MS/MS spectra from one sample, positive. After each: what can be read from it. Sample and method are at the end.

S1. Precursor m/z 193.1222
# DOMINANT (33-100%)
81.0336 [C5H5O+], 120.0524, 133.1011, 119.0491 [C8H7O+ (loss of C4H10O)], 93.0699 [C7H9+], 95.0491 [C6H7O+ (loss of C6H10O)], 193.1224 [C12H17O2+ precursor], 91.0542 [C7H7+]
# INTERMEDIATE (8-33%)
175.1116 [C12H15O+ (loss of H2O)], 79.0544 [C6H7+], 157.1011 [C12H13+ (loss of 2 H2O)], 105.0699 [C8H9+ (loss of C4H8O2)], 147.1167, 119.0855 [C9H11+ (loss of C3H6O2)], 131.0855 [C10H11+ (loss of C2H6O2)], 67.0545 [C5H7+], 83.0856 [C6H11+], 81.0700 [C6H9+], 129.0698 [C10H9+ (loss of C2H8O2)], 107.0491 [C7H7O+ (loss of C5H10O)]
# MINOR (0-8%)
147.0804 [C10H11O+ (loss of C2H6O)], 149.0961 [C10H13O+ (loss of C2H4O)], 55.0547 [C4H7+], 109.0647 [C7H9O+ (loss of C5H8O)], 133.0649 [C9H9O+ (loss of C3H8O)], 83.0493 [C5H7O+], 100.0757, 69.0702 [C5H9+], 107.0855 [C8H11+ (loss of C4H6O2)], 121.1010, 71.0494 [C4H7O+], 142.0775, 111.0805 [C7H11O+ (loss of C5H6O)], 95.0856 [C7H11+ (loss of C5H6O2)], 101.0790, 72.0447
Assignment: Ion formula C12H17O2+; adduct and structure open. May be an in-source fragment. Estimated probability 1.00. RT = 4.5 min

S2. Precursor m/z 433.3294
# DOMINANT (33-100%)
433.3336 [C27H45O4+ precursor], 415.3208 [C27H43O3+ (loss of H2O)], 271.2054 [C19H27O+], 397.3102 [C27H41O2+ (loss of 2 H2O)], 253.1945
# INTERMEDIATE (8-33%)
109.1011 [C8H13+], 107.0855 [C8H11+], 81.0700 [C6H9+], 379.2997 [C27H39O+ (loss of 3 H2O)], 95.0857 [C7H11+], 213.1639, 289.2162, 145.1013 [C11H13+], 159.1164 [C12H15+], 69.0703 [C5H9+], 147.1167, 125.0960 [C8H13O+], 121.1010, 161.1325 [C12H17+], 131.0855 [C10H11+], 133.1014, 135.1165, 157.1015 [C12H13+], 151.1113, 171.1163 [C13H15+], 105.0695 [C8H9+], 93.0697 [C7H9+], 173.1318 [C13H17+], 199.1479 [C15H19+], 211.1480 [C16H19+], 99.0803 [C6H11O+], 119.0854 [C9H11+], 201.1627, 132.0654, 123.1165 [C9H15+], 287.1994
Assignment: Level 3: related to the [M+H]+ ion of cholestan-6-oxo-3,5-diol (LMST01010126), CC(C)CCCC(C)C1CCC2C3CC(=O)C4(O)CC(O)CCC4(C)C3CCC12C, with +O -H2 (+13.9793 Da). Likely C27H44O4, observed as [M+H]+. Suggests CH2 oxidized to a carbonyl. The formula is firmer than the structure. RT = 4.5 min

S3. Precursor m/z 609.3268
# DOMINANT (33-100%)
166.0862 [C9H12NO2+], 168.1019 [C9H14NO2+]
# INTERMEDIATE (8-33%)
293.1858 [C16H25N2O3+], 148.0756 [C9H10NO+], 291.1702 [C16H23N2O3+], 150.0914 [C9H12NO+], 275.1754 [C16H23N2O2+], 108.0806 [C7H10N+]
# MINOR (0-8%)
273.1598 [C16H21N2O2+], 167.0897, 126.0911, 149.0806, 341.1494, 292.1720, 359.1589
Assignment: Ion formula C33H45N4O7+; adduct and structure open. Class: Tetrapyrroles and derivatives. Estimated probability 0.96. RT = 4.5 min

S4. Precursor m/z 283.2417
# DOMINANT (33-100%)
283.2420 [C21H31+ precursor]
# INTERMEDIATE (8-33%)
159.1168 [C12H15+], 187.1480 [C14H19+ (loss of C7H12)], 173.1324 [C13H17+], 81.0700 [C6H9+], 95.0855 [C7H11+], 201.1637 [C15H21+ (loss of C6H10)], 135.1167, 161.1324 [C12H17+], 121.1011
# MINOR (0-8%)
107.0855 [C8H11+], 147.1168, 133.1011, 145.1011 [C11H13+], 227.1795 [C17H23+ (loss of C4H8)], 109.1012 [C8H13+], 213.1637 [C16H21+ (loss of C5H10)], 105.0698 [C8H9+], 175.1480 [C13H19+], 93.0698 [C7H9+], 149.1324 [C11H17+], 119.0855 [C9H11+], 199.1480 [C15H19+ (loss of C6H12)], 131.0854 [C10H11+], 123.1168 [C9H15+], 189.1638 [C14H21+ (loss of C7H10)], 97.1012 [C7H13+], 83.0856 [C6H11+], 69.0701 [C5H9+], 185.1322 [C14H17+ (loss of C7H14)], 67.0546 [C5H7+], 241.1948 [C18H25+ (loss of C3H6)], 171.1163 [C13H15+], 55.0547 [C4H7+], 79.0543 [C6H7+], 215.1792 [C16H23+ (loss of C5H8)]
Assignment: Ion formula C21H31+; adduct and structure open. Estimated probability 0.95. RT = 4.5 min.
Structure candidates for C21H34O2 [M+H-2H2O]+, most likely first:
- C=CC1CCC2C3C(O)CC4CC(O)CCC4(C)C3CCC12C: 16%
- C=CC1CCC2C3CCC4CC(O)CCC4(C)C3CC(O)C12C: 9%
- none of these: 75%

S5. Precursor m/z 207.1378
# DOMINANT (33-100%)
93.0698 [C7H9+], 147.1167
# INTERMEDIATE (8-33%)
207.1377 [C13H19O2+ precursor], 79.0543 [C6H7+], 171.1167 [C13H15+ (loss of 2 H2O)], 91.0542 [C7H7+], 189.1272 [C13H17O+ (loss of H2O)], 105.0698 [C8H9+], 67.0545 [C5H7+], 119.0854 [C9H11+ (loss of C4H8O2)], 81.0700 [C6H9+], 161.1324 [C12H17+ (loss of CH2O2)], 145.1010 [C11H13+ (loss of C2H6O2)], 107.0854 [C8H11+], 129.0697 [C10H9+ (loss of C3H10O2)], 133.1010
# MINOR (0-8%)
95.0491 [C6H7O+], 95.0854 [C7H11+], 143.0854 [C11H11+ (loss of C2H8O2)], 161.0961 [C11H13O+ (loss of C2H6O)], 69.0701 [C5H9+], 117.0697, 109.0648, 123.0805, 147.0801, 55.0547, 121.0649, 121.1012, 164.0463, 83.0855, 119.0491, 71.0493, 147.0435, 85.0649, 179.0698, 83.0493
Assignment: Ion formula C13H19O2+; adduct and structure open. Estimated probability 1.00. RT = 4.5 min

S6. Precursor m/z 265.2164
# DOMINANT (33-100%)
81.0700 [C6H9+], 95.0855 [C7H11+], 265.2160 [C17H29O2+ precursor], 67.0545 [C5H7+], 109.1011 [C8H13+], 123.1167 [C9H15+]
# INTERMEDIATE (8-33%)
121.1011, 135.1167, 93.0699 [C7H9+], 137.1322 [C10H17+], 107.0854 [C8H11+], 69.0701 [C5H9+], 247.2054 [C17H27O+ (loss of H2O)], 147.1168, 149.1323 [C11H17+], 173.1321, 133.1011, 79.0544 [C6H7+], 83.0856 [C6H11+], 229.1948 [C17H25+ (loss of 2 H2O)], 159.1169
# MINOR (0-8%)
131.0855 [C10H11+], 195.1378 [C12H19O2+ (loss of C5H10)], 177.1273 [C12H17O+ (loss of C5H12O)], 55.0547 [C4H7+], 119.0854 [C9H11+], 97.1011 [C7H13+], 105.0696 [C8H9+], 209.1523, 85.0648 [C5H9O+], 149.0963 [C10H13O+], 163.1482 [C12H19+], 57.0703 [C4H9+], 163.1117 [C11H15O+], 97.0645 [C6H9O+], 145.1011 [C11H13+]
Assignment: Ion formula C17H29O2+; adduct and structure open. Estimated probability 1.00. RT = 4.5 min

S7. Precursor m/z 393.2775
# DOMINANT (33-100%)
393.2776 [C27H37O2+ precursor]
# INTERMEDIATE (8-33%)
251.1794 [C19H23+], 159.1167 [C12H15+], 145.1011 [C11H13+], 157.1011 [C12H13+], 375.2674 [C27H35O+ (loss of H2O)], 81.0700 [C6H9+], 95.0854 [C7H11+], 133.1012, 107.0855 [C8H11+], 169.1012 [C13H13+], 183.1168 [C14H15+], 105.0699 [C8H9+], 143.0854 [C11H11+], 93.0697 [C7H9+], 147.1164, 119.0853 [C9H11+], 223.1481 [C17H19+], 209.1326 [C16H17+], 121.1010, 195.1174 [C15H15+], 311.1996 [C21H27O2+ (loss of C6H10)], 171.1171 [C13H15+], 211.1478 [C16H19+], 109.1011 [C8H13+], 131.0855 [C10H11+], 197.1322 [C15H17+], 285.1855 [C19H25O2+], 185.1324 [C14H17+], 237.1638 [C18H21+]
# MINOR (0-8%)
283.1689 [C19H23O2+], 187.1486 [C14H19+], 161.1318 [C12H17+], 225.1634 [C17H21+], 199.1485 [C15H19+], 155.0857 [C12H11+]
Assignment: Ion formula C27H37O2+; adduct and structure open. Estimated probability 0.97. RT = 4.5 min

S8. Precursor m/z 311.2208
# DOMINANT (33-100%)
293.2110 [C18H29O3+ (loss of H2O)], 275.2005 [C18H27O2+ (loss of 2 H2O)], 81.0700 [C6H9+], 85.0648 [C5H9O+], 57.0703 [C4H9+], 67.0545 [C5H7+], 93.0698 [C7H9+], 95.0855 [C7H11+]
# INTERMEDIATE (8-33%)
125.0960 [C8H13O+], 83.0856 [C6H11+], 111.0803 [C7H11O+], 97.1012 [C7H13+], 109.1011 [C8H13+], 107.0854 [C8H11+], 121.1010, 79.0544 [C6H7+], 69.0701 [C5H9+], 55.0547 [C4H7+], 133.1011, 137.0960 [C9H13O+], 257.1900 [C18H25O+ (loss of 3 H2O)], 131.0854 [C10H11+], 163.1115 [C11H15O+], 177.1271 [C12H17O+], 91.0541 [C7H7+], 105.0699 [C8H9+], 139.1116 [C9H15O+], 159.1169 [C12H15+], 149.0962 [C10H13O+], 119.0854 [C9H11+], 145.1012 [C11H13+], 71.0857 [C5H11+], 99.0803 [C6H11O+], 191.1425 [C13H19O+], 151.1114 [C10H15O+], 173.1322
Assignment: Ion formula C18H31O4+; adduct and structure open. Estimated probability 1.00. RT = 4.5 min

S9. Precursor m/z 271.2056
# DOMINANT (33-100%)
271.2054 [C19H27O+ precursor], 225.1637 [C17H21+ (loss of C2H6O)], 253.1951 [C19H25+ (loss of H2O)], 183.1168 [C14H15+ (loss of C5H12O)], 197.1324 [C15H17+ (loss of C4H10O)], 145.1012 [C11H13+]
# INTERMEDIATE (8-33%)
159.1169 [C12H15+], 157.1010 [C12H13+], 143.0855 [C11H11+], 95.0854 [C7H11+], 147.1167, 171.1168 [C13H15+], 105.0699 [C8H9+], 131.0854 [C10H11+], 81.0700 [C6H9+], 229.1215, 107.0855 [C8H11+], 93.0698 [C7H9+], 243.1377, 133.1011, 169.1012 [C13H13+], 253.1585, 225.1309, 173.1328 [C13H17+ (loss of C6H10O)], 141.0697 [C11H9+], 155.0856 [C12H11+]
# MINOR (0-8%)
211.1117, 119.0854 [C9H11+], 185.1326 [C14H17+ (loss of C5H10O)], 91.0542 [C7H7+], 121.1012, 109.1011 [C8H13+], 227.1799 [C17H23+ (loss of C2H4O)], 191.1065, 129.0697 [C10H9+], 161.1324 [C12H17+]
Assignment: Ion formula C19H27O+; adduct and structure open. Estimated probability 1.00. RT = 4.5 min

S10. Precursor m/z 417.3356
# DOMINANT (33-100%)
399.3257 [C27H43O2+ (loss of H2O)], 230.1208, 231.1238, 417.3361 [C27H45O3+ precursor], 381.3154 [C27H41O+ (loss of 2 H2O)], 109.1010 [C8H13+], 107.0854 [C8H11+], 159.1167 [C12H15+], 147.1169, 81.0700 [C6H9+], 303.1447, 132.0114, 161.1323 [C12H17+], 95.0856 [C7H11+], 145.1009 [C11H13+], 133.1012, 273.2217 [C19H29O+]
# INTERMEDIATE (8-33%)
121.1007, 119.0854 [C9H11+], 271.2037, 302.1421, 93.0699 [C7H9+], 135.1165, 69.0702 [C5H9+], 173.1323 [C13H17+], 213.1635 [C16H21+], 255.2103 [C19H27+], 157.1012 [C12H13+], 201.1638 [C15H21+], 253.1942, 99.0803 [C6H11O+], 149.1322 [C11H17+], 185.1323 [C14H17+], 287.2365 [C20H31O+], 199.1478 [C15H19+], 187.0785
Assignment: Ion formula C27H45O3+; adduct and structure open. Class: Steroids and steroid derivatives. Estimated probability 1.00. RT = 4.6 min.
Structure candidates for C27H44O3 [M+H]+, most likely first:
- Secalciferol, C=C1CCC(O)CC1=CC=C1CCCC2(C)C1CCC2C(C)CCC(O)C(C)(C)O: 20%
- CC(CO)CCC1OC2CC3C4CCC5CC(=O)CCC5(C)C4CCC3(C)C2C1C: 6%
- epoxy-7alpha-hydroxycholesterol, CC(CCC1OC1(C)C)C1CCC2C3C(O)C=C4CC(O)CCC4(C)C3CCC12C: 3%
- none of these: 71%

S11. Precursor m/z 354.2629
# DOMINANT (33-100%)
294.2426 [C18H32NO2+ (loss of C2H4O2)]
# INTERMEDIATE (8-33%)
354.2642 [C20H36NO4+ precursor], 276.2321 [C18H30NO+ (loss of C2H6O3)], 277.2159 [C18H29O2+ (loss of C2H7NO2)], 336.2538 [C20H34NO3+ (loss of H2O)], 93.0698 [C7H9+], 259.2057 [C18H27O+ (loss of C2H9NO3)]
# MINOR (0-8%)
81.0699 [C6H9+], 71.0857 [C5H11+], 292.2264 [C18H30NO2+ (loss of C2H6O2)], 107.0857 [C8H11+], 60.0448 [C2H6NO+], 95.0855 [C7H11+], 99.0805 [C6H11O+], 67.0545 [C5H7+], 177.1270 [C12H17O+], 135.1166, 121.1009, 161.1326 [C12H17+], 97.1012 [C7H13+], 147.1169, 295.2251, 79.0544, 119.0852, 125.0962, 83.0856, 69.0702, 105.0697, 138.1277, 109.1011, 55.0547, 318.2422, 133.1010, 274.2159, 149.1323, 126.1275
Assignment: Ion formula C20H36NO4+; adduct and structure open. Estimated probability 1.00. RT = 4.6 min

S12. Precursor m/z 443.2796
# DOMINANT (33-100%)
195.1015 [C11H15O3+], 425.2665, 407.2567 [C27H35O3+ (loss of 2 H2O)]
# INTERMEDIATE (8-33%)
229.1589 [C16H21O+], 443.2770 [C27H39O5+ precursor], 121.0648 [C8H9O+], 149.0960 [C10H13O+], 171.1168 [C13H15+], 153.0915 [C9H13O2+], 81.0700 [C6H9+], 125.0960 [C8H13O+], 107.0855 [C8H11+], 95.0855 [C7H11+], 211.1481 [C16H19+], 267.1756, 415.2843 [C26H39O4+ (loss of CO)], 411.3085, 397.2737 [C26H37O3+ (loss of CH2O2)], 109.1012 [C8H13+], 145.1013 [C11H13+], 105.0699 [C8H9+], 121.1011, 147.1167, 133.1011, 159.1169 [C12H15+], 331.2262 [C21H31O3+], 93.0698 [C7H9+], 185.1327 [C14H17+], 119.0853 [C9H11+], 135.0805 [C9H11O+], 313.2169 [C21H29O2+], 179.1071 [C11H15O2+], 109.0649 [C7H9O+]
# MINOR (0-8%)
209.1330 [C16H17+], 173.1328 [C13H17+], 389.2474 [C27H33O2+ (loss of 3 H2O)]
Assignment: Ion formula C27H39O5+; adduct and structure open. Estimated probability 0.99. RT = 4.6 min

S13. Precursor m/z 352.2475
# DOMINANT (33-100%)
320.2219 [C19H30NO3+ (loss of CH4O)]
# INTERMEDIATE (8-33%)
288.1957 [C18H26NO2+ (loss of C2H8O2)]
# MINOR (0-8%)
100.1120 [C6H14N+], 95.0855 [C7H11+], 292.2270, 206.1171, 67.0546, 81.0699, 310.2384, 93.0697, 105.0699, 293.2101, 274.2165, 204.1378, 138.1274, 260.2014, 136.0761, 83.0857, 149.0959, 107.0856, 122.0601, 142.1227, 79.0544, 69.0702, 275.2011, 109.1012, 177.1276, 91.0541, 135.1167
Assignment: Ion formula C20H34NO4+; adduct and structure open. Estimated probability 0.99. RT = 4.6 min

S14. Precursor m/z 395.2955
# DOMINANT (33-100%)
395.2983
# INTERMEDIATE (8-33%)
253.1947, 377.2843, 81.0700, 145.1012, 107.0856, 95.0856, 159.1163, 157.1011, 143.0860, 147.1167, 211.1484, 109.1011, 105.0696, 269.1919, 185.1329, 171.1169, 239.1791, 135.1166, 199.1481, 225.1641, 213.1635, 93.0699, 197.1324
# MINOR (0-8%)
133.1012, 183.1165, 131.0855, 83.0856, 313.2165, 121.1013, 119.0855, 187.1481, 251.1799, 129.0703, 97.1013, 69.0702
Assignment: No confident match or formula. RT = 4.6 min

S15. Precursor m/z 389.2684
# DOMINANT (33-100%)
353.2475 [C24H33O2+ (loss of 2 H2O)], 335.2368 [C24H31O+ (loss of 3 H2O)], 371.2576 [C24H35O3+ (loss of H2O)]
# INTERMEDIATE (8-33%)
317.2262 [C24H29+ (loss of H8O4)], 389.2694 [C24H37O4+ precursor], 245.1536 [C16H21O2+], 271.1693 [C18H23O2+], 95.0855 [C7H11+], 253.1588, 235.1482, 227.1431 [C16H19O+], 209.1324 [C16H17+], 211.1481 [C16H19+], 157.1011 [C12H13+], 159.1169 [C12H15+], 225.1634 [C17H21+], 145.1009 [C11H13+], 93.0700 [C7H9+], 197.1324 [C15H17+], 121.1010, 183.1168 [C14H15+], 199.1480 [C15H19+], 185.1319 [C14H17+], 81.0700 [C6H9+], 147.1168, 229.1591 [C16H21O+], 107.0855 [C8H11+], 143.0853 [C11H11+]
# MINOR (0-8%)
105.0699 [C8H9+], 109.1013 [C8H13+], 311.2012 [C21H27O2+ (loss of C3H10O2)], 133.1014, 215.1419, 119.0853 [C9H11+], 307.2415 [C23H31+ (loss of CH6O4)], 175.1113 [C12H15O+]
Assignment: Ion formula C24H37O4+; adduct and structure open. Estimated probability 1.00. RT = 4.6 min

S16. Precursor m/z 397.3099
# DOMINANT (33-100%)
271.2056 [C19H27O+], 379.2994 [C27H39O+ (loss of H2O)], 253.1947 [C19H25+], 323.2372 [C23H31O+ (loss of C4H10O)], 145.1011 [C11H13+], 159.1167 [C12H15+], 107.0855 [C8H11+], 81.0700 [C6H9+]
# INTERMEDIATE (8-33%)
171.1169 [C13H15+], 119.0854 [C9H11+], 197.1327 [C15H17+], 147.1167, 95.0854 [C7H11+], 165.1274 [C11H17O+], 157.1012 [C12H13+], 133.1012, 109.1011 [C8H13+], 121.1011, 143.0854 [C11H11+], 99.0805 [C6H11O+], 93.0696 [C7H9+], 185.1318 [C14H17+], 69.0702 [C5H9+], 211.1479 [C16H19+], 173.1329 [C13H17+], 131.0859 [C10H11+], 161.1330 [C12H17+], 139.1123 [C9H15O+], 105.0703 [C8H9+], 267.2125, 361.2913, 163.1125 [C11H15O+], 199.1493, 213.1650, 269.1918, 225.1644 [C17H21+]
Assignment: Ion formula C27H41O2+; adduct and structure open. Class: Steroids and steroid derivatives. Estimated probability 1.00. RT = 4.6 min

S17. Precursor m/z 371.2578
# DOMINANT (33-100%)
353.2474 [C24H33O2+ (loss of H2O)], 371.2584 [C24H35O3+ precursor], 335.2368 [C24H31O+ (loss of 2 H2O)]
# INTERMEDIATE (8-33%)
317.2261 [C24H29+ (loss of 3 H2O)], 211.1481 [C16H19+], 197.1322 [C15H17+], 159.1168 [C12H15+], 227.1432 [C16H19O+], 95.0855 [C7H11+], 157.1012 [C12H13+], 209.1328 [C16H17+], 257.0801, 81.0700 [C6H9+], 199.1482 [C15H19+], 145.1013 [C11H13+], 107.0854 [C8H11+], 133.1010
# MINOR (0-8%)
105.0698 [C8H9+], 311.2006 [C21H27O2+ (loss of C3H8O)], 225.1638 [C17H21+], 169.1012 [C13H13+], 119.0856 [C9H11+], 223.1481 [C17H19+], 109.1010 [C8H13+], 241.1583 [C17H21O+], 147.1168, 93.0700 [C7H9+], 143.0855 [C11H11+], 307.2421 [C23H31+ (loss of CH2O2 + H2O)], 252.1868, 253.1584 [C18H21O+], 121.1012, 235.1481, 131.0856 [C10H11+], 171.1167 [C13H15+], 111.0805 [C7H11O+]
Assignment: Ion formula C24H35O3+; adduct and structure open. Estimated probability 1.00. RT = 4.6 min

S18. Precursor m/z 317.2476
# DOMINANT (33-100%)
299.2359 [C21H31O+ (loss of H2O)], 317.2492 [C21H33O2+ precursor], 281.2259 [C21H29+ (loss of 2 H2O)], 209.1326, 173.1322 [C13H17+]
# INTERMEDIATE (8-33%)
175.1479 [C13H19+], 121.1009, 199.1481 [C15H19+], 159.1169 [C12H15+], 147.1168, 81.0701 [C6H9+], 109.1013 [C8H13+], 107.0854 [C8H11+], 145.1010 [C11H13+], 95.0855 [C7H11+], 149.1323 [C11H17+], 133.1012, 299.2008, 93.0700 [C7H9+], 253.1943, 255.2094, 161.1324 [C12H17+], 171.1164 [C13H15+], 185.1321 [C14H17+], 119.0855 [C9H11+], 135.1167, 105.0698 [C8H9+], 137.0961, 131.0856 [C10H11+], 271.2057, 271.2422, 225.1635, 211.1483, 77.0057, 189.1268, 187.1479 [C14H19+]
Assignment: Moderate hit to pregnenolone, CC(=O)C1CCC2C3CC=C4CC(O)CCC4(C)C3CCC12C; C21H32O2 as [M+H]+. The formula is firmer than the structure. Compound class: Lipids and lipid-like molecules > Steroids and steroid derivatives. RT = 4.6 min

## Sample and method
Source given for the study: environmental samples
MS platform: Q Exactive
Method: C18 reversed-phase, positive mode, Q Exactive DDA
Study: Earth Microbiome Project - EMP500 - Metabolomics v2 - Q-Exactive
